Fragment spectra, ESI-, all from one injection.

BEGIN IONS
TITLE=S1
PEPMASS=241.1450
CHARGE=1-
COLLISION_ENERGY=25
197.155 100 C12H21O2- loss of CO2
241.145 6 precursor
END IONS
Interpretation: Likely formula C13H22O4 ([M-H]-, ion C13H21O4-).

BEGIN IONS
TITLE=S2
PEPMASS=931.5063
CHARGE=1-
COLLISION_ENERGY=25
465.248 100 C25H37O8-
466.252 9
END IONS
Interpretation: The ion is C50H75O16-. Class: Steroids and steroid derivatives.

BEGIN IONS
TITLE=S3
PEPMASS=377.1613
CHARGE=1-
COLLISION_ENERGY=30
75.009 10 C2H3O3-
85.029 8 C4H5O2-
113.024 11 C5H5O3-
125.024 4 C6H5O3-
163.077 5 C10H11O2-
181.051 40 C9H9O4- loss of C11H16O3
182.059 54 C9H10O4-•
207.139 21 C13H19O2- loss of C7H6O5
220.111 6
231.067 5 C13H11O4- loss of C7H14O3
233.118 61 C14H17O3- loss of C6H8O4
251.129 100 C14H19O4- loss of C6H6O3
278.116 13 C15H18O5-•
289.181 4 C18H25O3- loss of C2O4
298.145 31
315.161 35 C19H23O4- loss of CH2O3
END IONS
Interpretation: Likely formula C20H26O7 ([M-H]-, ion C20H25O7-).

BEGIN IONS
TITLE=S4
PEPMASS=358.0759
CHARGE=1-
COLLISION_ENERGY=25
74.024 19 C2H4NO2-
100.004 14 C3H2NO3-
125.006 100 C6H5OS-
134.037 8
149.061 9 C9H9O2-
182.028 23 C8H8NO2S- loss of C10H8O3
193.050 5 C10H9O4- loss of C8H7NOS
232.061 10 C12H10NO4- loss of C6H6OS
END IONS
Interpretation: Likely formula C18H17NO5S ([M-H]-, ion C18H16NO5S-).

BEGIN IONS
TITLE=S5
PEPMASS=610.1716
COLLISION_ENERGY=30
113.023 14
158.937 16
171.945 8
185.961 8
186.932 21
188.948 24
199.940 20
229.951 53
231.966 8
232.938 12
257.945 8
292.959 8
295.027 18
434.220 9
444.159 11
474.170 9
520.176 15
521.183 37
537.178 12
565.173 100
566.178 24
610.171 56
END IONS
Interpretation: Unassigned.

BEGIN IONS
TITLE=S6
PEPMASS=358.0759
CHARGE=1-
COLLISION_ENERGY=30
74.024 15 C2H4NO2-
100.004 15 C3H2NO3-
125.006 100 C6H5OS-
134.037 11 C8H6O2-•
138.038 7 C7H8NS-
149.061 6 C9H9O2-
182.028 19 C8H8NO2S- loss of C10H8O3
END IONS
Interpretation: Likely formula C18H17NO5S ([M-H]-, ion C18H16NO5S-).

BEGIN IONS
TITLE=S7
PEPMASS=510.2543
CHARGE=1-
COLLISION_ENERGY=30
96.960 21 HO4S-
430.297 5 C26H40NO4- loss of SO3
510.253 100 precursor
END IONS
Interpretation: Likely formula C26H41NO7S ([M-H]-, ion C26H40NO7S-). Class: Steroids and steroid derivatives.
Ranked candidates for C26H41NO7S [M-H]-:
- CC(CCC(=O)NCC(=O)O)C1CCC2C3CC=C4CC(OS(=O)(=O)O)CCC4(C)C3CCC12C (0.49)
- not listed (0.51)

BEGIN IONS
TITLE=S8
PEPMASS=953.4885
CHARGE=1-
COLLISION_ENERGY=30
289.105 4 C14H18NaO5-
465.249 100
466.252 5
END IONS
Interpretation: The ion is C50H74NaO16-. This ion alone may not settle the call.

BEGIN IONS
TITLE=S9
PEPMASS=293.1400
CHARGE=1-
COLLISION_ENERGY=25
96.960 5
121.029 100 C7H5O2- loss of C9H16O3
143.108 10 C8H15O2- loss of C8H6O3
145.123 61 C8H17O2- loss of C8H4O3
249.103 9
249.149 10 C15H21O3- loss of CO2
249.186 7
293.139 22 precursor
END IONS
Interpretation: Likely formula C16H22O5 ([M-H]-, ion C16H21O5-). Class: Benzene and substituted derivatives.
Ranked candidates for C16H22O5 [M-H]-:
- Mono(2-ethyl-5-hydroxyhexyl)phthalate, CCC(CCC(C)O)COC(=O)c1ccccc1C(=O)O (0.30)
- not listed (0.70)

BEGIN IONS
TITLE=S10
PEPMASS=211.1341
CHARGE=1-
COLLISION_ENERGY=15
59.014 21 C2H3O2- loss of C10H16O
112.985 1
116.897 4
126.905 2
149.133 1 C11H17- loss of CH2O3
151.040 1
165.077 4
166.960 2
167.108 7 C10H15O2- loss of C2H4O
167.144 12 C11H19O- loss of CO2
182.955 3
211.134 100 precursor
END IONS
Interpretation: The ion is C12H19O3-.

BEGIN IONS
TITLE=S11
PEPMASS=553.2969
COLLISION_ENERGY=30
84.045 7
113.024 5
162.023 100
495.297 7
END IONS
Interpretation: No confident match or formula.

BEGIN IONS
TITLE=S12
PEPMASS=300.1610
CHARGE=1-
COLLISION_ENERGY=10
121.029 4 C7H5O2- loss of C11H17NO
178.124 20 C11H16NO- loss of C7H6O2
300.161 100 precursor
END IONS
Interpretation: Likely formula C18H23NO3 ([M-H]-, ion C18H22NO3-). Class: Phenols.
Ranked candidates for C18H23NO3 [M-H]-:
- N-[(3,4-dihydroxyphenyl)methyl]adamantane-1-carboxamide, O=C(NCc1ccc(O)c(O)c1)C12CC3CC(CC(C3)C1)C2 (0.16)
- O=C(CCc1ccc(O)c(O)c1)NC12CC3CC(CC1C3)C2 (0.12)
- not listed (0.72)

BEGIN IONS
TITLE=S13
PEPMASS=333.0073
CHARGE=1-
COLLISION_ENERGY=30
253.050 100 C15H9O4- loss of SO3
254.054 14
333.007 8 precursor
END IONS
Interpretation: Likely formula C15H10O7S ([M-H]-, ion C15H9O7S-).
Ranked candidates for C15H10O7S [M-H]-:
- Daidzein 4'-sulfate, O=c1c(-c2ccc(OS(=O)(=O)O)cc2)coc2cc(O)ccc12 (0.10)
- [3-(4-hydroxyphenyl)-4-oxochromen-7-yl] hydrogen sulfate, O=c1c(-c2ccc(O)cc2)coc2cc(OS(=O)(=O)O)ccc12 (0.03)
- not listed (0.87)

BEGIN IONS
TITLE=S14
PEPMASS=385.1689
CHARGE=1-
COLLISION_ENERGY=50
96.959 100 HO4S-
355.158 29 C18H27O5S- loss of CH2O
356.161 4
385.169 18 precursor
END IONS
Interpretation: Likely formula C19H30O6S ([M-H]-, ion C19H29O6S-). Class: Steroids and steroid derivatives.
Ranked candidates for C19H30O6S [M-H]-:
- CC12CCC(OS(=O)(=O)O)CC1=CCC1C2CCC2(C)C(O)C(O)CC12 (0.10)
- CC12CCC3C(CCC4C(O)C(OS(=O)(=O)O)CCC43C)C1CCC2=O (0.08)
- 11-beta-Hydroxyandrosterone-3-sulfate, CC12CC(O)C3C(CCC4CC(OS(=O)(=O)O)CCC43C)C1CCC2=O (0.08)
- CC12CCC(O)CC1=CC(O)C1C2CCC2(C)C(OS(=O)(=O)O)CCC12 (0.03)
- not listed (0.71)

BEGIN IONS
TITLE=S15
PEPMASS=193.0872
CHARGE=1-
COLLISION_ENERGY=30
59.014 1 C2H3O2- loss of C9H10O
102.933 1
130.940 1
177.056 1 C10H9O3- loss of CH4
178.064 6 C10H10O3-•
193.087 100 precursor
END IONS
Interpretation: Likely formula C11H14O3 ([M-H]-, ion C11H13O3-).

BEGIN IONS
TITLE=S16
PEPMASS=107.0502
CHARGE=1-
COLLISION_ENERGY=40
79.055 1 C6H7- loss of CO
92.027 5 C6H4O-•
107.050 100 precursor
END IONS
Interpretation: The ion is C7H7O-.

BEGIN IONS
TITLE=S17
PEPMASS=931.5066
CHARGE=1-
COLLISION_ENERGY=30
465.249 100 C25H37O8-
466.252 7
END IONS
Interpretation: The ion is C50H75O16-. Class: Steroids and steroid derivatives.

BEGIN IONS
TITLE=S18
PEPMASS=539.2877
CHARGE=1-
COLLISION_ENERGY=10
113.024 1 C5H5O3-
175.025 2 C6H7O6-
193.035 2 C6H9O7-
471.082 1
493.282 2 C27H41O8- loss of CH2O2
539.287 100 precursor
END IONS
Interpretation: The ion is C28H43O10-.

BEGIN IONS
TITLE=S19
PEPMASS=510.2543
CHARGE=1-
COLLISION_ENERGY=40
74.025 5 C2H4NO2-
96.960 100 HO4S-
430.297 10 C26H40NO4- loss of SO3
510.253 41 precursor
END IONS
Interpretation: Likely formula C26H41NO7S ([M-H]-, ion C26H40NO7S-). Class: Steroids and steroid derivatives.
Ranked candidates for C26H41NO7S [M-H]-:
- CC(CCC(=O)NCC(=O)O)C1CCC2C3CC=C4CC(OS(=O)(=O)O)CCC4(C)C3CCC12C (0.49)
- not listed (0.51)

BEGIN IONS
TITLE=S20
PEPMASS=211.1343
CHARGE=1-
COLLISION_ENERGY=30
59.014 100 C2H3O2- loss of C10H16O
116.897 6
211.134 5 precursor
END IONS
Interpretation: The ion is C12H19O3-.

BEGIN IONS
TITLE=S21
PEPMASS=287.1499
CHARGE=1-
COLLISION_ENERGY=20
101.024 100 C4H5O3- loss of C10H18O3
112.985 5
115.039 16 C5H7O3- loss of C9H16O3
125.060 9 C7H9O2- loss of C7H14O4
143.071 10 C7H11O3- loss of C7H12O3
169.050 20 C8H9O4- loss of C6H14O2
187.061 40 C8H11O5- loss of C6H12O
207.066 11 C11H11O4- loss of C3H12O2
269.176 5
287.150 25 precursor
END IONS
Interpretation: Tentative composition C14H23O6-.

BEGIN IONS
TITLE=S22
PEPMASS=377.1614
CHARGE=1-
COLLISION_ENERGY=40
59.014 8 C2H3O2-
71.014 10 C3H3O2-
75.009 21 C2H3O3-
85.029 24 C4H5O2-
85.066 11 C5H9O-
111.045 11 C6H7O2-
113.024 13 C5H5O3-
141.056 11 C7H9O3-
163.076 18 C10H11O2-
181.051 68 C9H9O4- loss of C11H16O3
182.059 84 C9H10O4-•
201.129 13 C14H17O- loss of C6H8O6
207.139 31 C13H19O2- loss of C7H6O5
209.046 11 C10H9O5- loss of C10H16O2
231.066 11 C13H11O4- loss of C7H14O3
233.119 100 C14H17O3- loss of C6H8O4
235.062 6 C12H11O5- loss of C8H14O2
245.082 9 C14H13O4- loss of C6H12O3
251.129 44 C14H19O4- loss of C6H6O3
278.116 8
298.145 69
315.161 11 C19H23O4- loss of CH2O3
END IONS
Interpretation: Likely formula C20H26O7 ([M-H]-, ion C20H25O7-).

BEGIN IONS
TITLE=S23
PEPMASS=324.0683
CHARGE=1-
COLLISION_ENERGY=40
74.025 7 C2H4NO2-
95.030 8 C6H4F-
102.035 55
116.050 41 C8H6N-
121.046 7 C8H6F-
128.050 21 C9H6N- loss of C9H5FO4
137.072 12
142.030 5
146.961 12
156.045 36
176.028 13
177.036 22
183.033 23
184.040 31
208.057 7 C14H7FN- loss of C4H4O4
214.066 5
221.065 90 C15H8FN-•
224.052 7
234.072 79 C16H9FN- loss of C2H2O4
236.088 100 C16H11FN- loss of C2O4
252.047 26
262.068 6 C17H9FNO- loss of CH2O3
END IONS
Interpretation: Likely formula C18H12FNO4 ([M-H]-, ion C18H11FNO4-).
Ranked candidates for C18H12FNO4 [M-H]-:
- N#Cc1ccc2c(c1)C(=O)OC2(CCC(=O)O)c1ccc(F)cc1 (0.30)
- not listed (0.70)

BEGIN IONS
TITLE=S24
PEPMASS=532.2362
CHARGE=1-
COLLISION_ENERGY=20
113.024 6 C5H5O3-
114.027 1
175.025 4 C6H7O6-
193.035 2 C6H9O7-
289.105 1
356.252 1
357.019 1
369.174 7
370.177 1
371.108 2
464.302 1
465.138 7
465.249 11
497.074 1
532.235 100 precursor
END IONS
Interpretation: Likely formula C26H41NO7S ([M+Na-2H]-, ion C26H39NNaO7S-). Class: Steroids and steroid derivatives. This ion alone may not settle the call.

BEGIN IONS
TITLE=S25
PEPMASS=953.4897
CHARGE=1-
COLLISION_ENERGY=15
175.025 4 C6H7O6-
369.174 6 C15H29O10-
465.138 100
465.249 100
487.121 9
END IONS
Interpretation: The ion is C50H74NaO16-. This ion alone may not settle the call.

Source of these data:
Species named by the depositors: Homo sapiens
Dataset: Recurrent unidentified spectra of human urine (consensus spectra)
